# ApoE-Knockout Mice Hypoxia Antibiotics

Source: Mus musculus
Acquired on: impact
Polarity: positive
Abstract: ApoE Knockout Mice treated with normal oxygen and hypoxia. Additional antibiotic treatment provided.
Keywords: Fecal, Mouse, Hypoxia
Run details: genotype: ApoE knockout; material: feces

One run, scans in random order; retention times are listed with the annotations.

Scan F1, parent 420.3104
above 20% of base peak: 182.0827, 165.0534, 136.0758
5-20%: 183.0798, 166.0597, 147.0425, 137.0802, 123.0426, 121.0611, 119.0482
Level 2: Tyr-C16:0 | C25H41NO4 | [M+H]+ | C(CCCCC)CCCCCCCCCC(=O)NC(Cc1ccc(O)cc1)C(=O)O Chain isomers are possible. Retention time: 294 s.
Fragment ions: m/z 183.0798 C13H11O+; m/z 165.0534 C9H9O3+; m/z 147.0425 C9H7O2+; m/z 136.0758 C8H10NO+; m/z 123.0426 C7H7O2+; m/z 119.0482 C8H7O+

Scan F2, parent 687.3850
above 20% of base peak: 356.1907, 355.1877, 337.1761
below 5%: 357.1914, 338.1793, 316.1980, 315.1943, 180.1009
Ion formula C40H56NaO8+; adduct and structure open. Confidence 0.96. Retention time: 150 s.

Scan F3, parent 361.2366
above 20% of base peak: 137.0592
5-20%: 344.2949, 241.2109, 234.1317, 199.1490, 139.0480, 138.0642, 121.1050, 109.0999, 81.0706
Ion formula C22H33O4+; adduct and structure open. Confidence 0.99. Retention time: 203 s.
Fragment ions: m/z 137.0592 C8H9O2+; m/z 109.0999 C8H13+

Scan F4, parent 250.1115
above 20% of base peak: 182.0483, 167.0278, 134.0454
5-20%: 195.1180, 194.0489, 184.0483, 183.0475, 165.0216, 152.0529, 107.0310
Ion C11H16N5S+, likely [M+H]+ of C11H15N5S; structure open. Class: Imidazopyrimidines. Confidence 0.92. Retention time: 146 s.
Fragment ions: m/z 194.0489 C7H8N5S+ loss of C4H8; m/z 182.0483 C6H8N5S+ loss of C5H8; m/z 165.0216 C6H5N4S+ loss of C5H11N; m/z 152.0529 C8H10NS+ loss of C3H6N4; m/z 134.0454 C5H4N5+ loss of C6H12S
Ranked candidates for C11H15N5S [M+H]+: N-(3-methylbut-2-enyl)-2-methylsulfanyl-7H-purin-6-amine, CSc1nc(NCC=C(C)C)c2[nH]cnc2n1: 34%; none of these: 66%

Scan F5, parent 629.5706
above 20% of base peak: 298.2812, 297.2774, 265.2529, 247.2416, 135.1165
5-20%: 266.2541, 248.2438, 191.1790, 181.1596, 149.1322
Ion formula C38H77O6+; adduct and structure open. Class: Fatty Acyls. Confidence 0.99. Retention time: 342 s.
Fragment ions: m/z 297.2774 C19H37O2+; m/z 265.2529 C18H33O+; m/z 247.2416 C18H31+; m/z 191.1790 C14H23+; m/z 149.1322 C11H17+; m/z 135.1165 C10H15+

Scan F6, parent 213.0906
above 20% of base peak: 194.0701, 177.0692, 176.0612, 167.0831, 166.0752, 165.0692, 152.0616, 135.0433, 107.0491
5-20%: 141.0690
Ion formula C14H13O2+; adduct and structure open. Confidence 1.00. Retention time: 156 s.
Fragment ions: m/z 177.0692 C14H9+ loss of 2 H2O; m/z 176.0612 C14H8+•; m/z 165.0692 C13H9+ loss of CH4O2; m/z 152.0616 C12H8+•; m/z 141.0690 C11H9+ loss of C3H4O2; m/z 135.0433 C8H7O2+ loss of C6H6; m/z 107.0491 C7H7O+ loss of C7H6O

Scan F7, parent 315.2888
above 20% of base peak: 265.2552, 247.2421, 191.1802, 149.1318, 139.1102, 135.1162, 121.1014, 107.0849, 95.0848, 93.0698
Ion C19H39O3+, likely [M+H]+ of C19H38O3; structure open. Class: Fatty Acyls. Confidence 0.97. Retention time: 340 s.
Fragment ions: m/z 247.2421 C18H31+ loss of CH8O3; m/z 149.1318 C11H17+ loss of C8H22O3; m/z 139.1102 C9H15O+ loss of C10H24O2; m/z 135.1162 C10H15+ loss of C9H24O3; m/z 121.1014 C9H13+ loss of C10H26O3; m/z 107.0849 C8H11+; m/z 95.0848 C7H11+; m/z 93.0698 C7H9+

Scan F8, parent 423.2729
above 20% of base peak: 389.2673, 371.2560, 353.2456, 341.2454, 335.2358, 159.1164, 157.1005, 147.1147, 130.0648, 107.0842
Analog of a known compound (CC(CCC(=O)O)C1CCC2C3C(=O)C(O)C4CC(O)CCC4(C)C3CCC12C); mass difference +15.9949, +O. (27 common, 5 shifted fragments) So [M+H]+ of C24H38O6. Treat the relationship as a lead only. Retention time: 158 s.
Fragment ions: m/z 159.1164 C12H15+; m/z 157.1005 C12H13+; m/z 107.0842 C8H11+

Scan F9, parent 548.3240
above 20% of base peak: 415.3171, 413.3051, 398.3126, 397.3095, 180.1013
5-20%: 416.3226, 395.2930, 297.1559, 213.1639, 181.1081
Ion formula C27H50NO8S+; adduct and structure open. Class: Steroids and steroid derivatives. Confidence 1.00. Retention time: 159 s.
Fragment ions: m/z 413.3051 C24H45O3S+ loss of C3H5NO5; m/z 397.3095 C24H45O2S+ loss of C3H5NO6; m/z 297.1559 C15H23NO5+•; m/z 213.1639 C16H21+; m/z 181.1081 C10H15NO2+•; m/z 180.1013 C10H14NO2+

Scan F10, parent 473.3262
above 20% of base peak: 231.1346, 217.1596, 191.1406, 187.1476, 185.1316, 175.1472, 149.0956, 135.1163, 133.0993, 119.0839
Ion formula C29H45O5+; adduct and structure open. Confidence 0.99. Retention time: 160 s.
Fragment ions: m/z 187.1476 C14H19+; m/z 185.1316 C14H17+; m/z 175.1472 C13H19+; m/z 149.0956 C10H13O+; m/z 135.1163 C10H15+
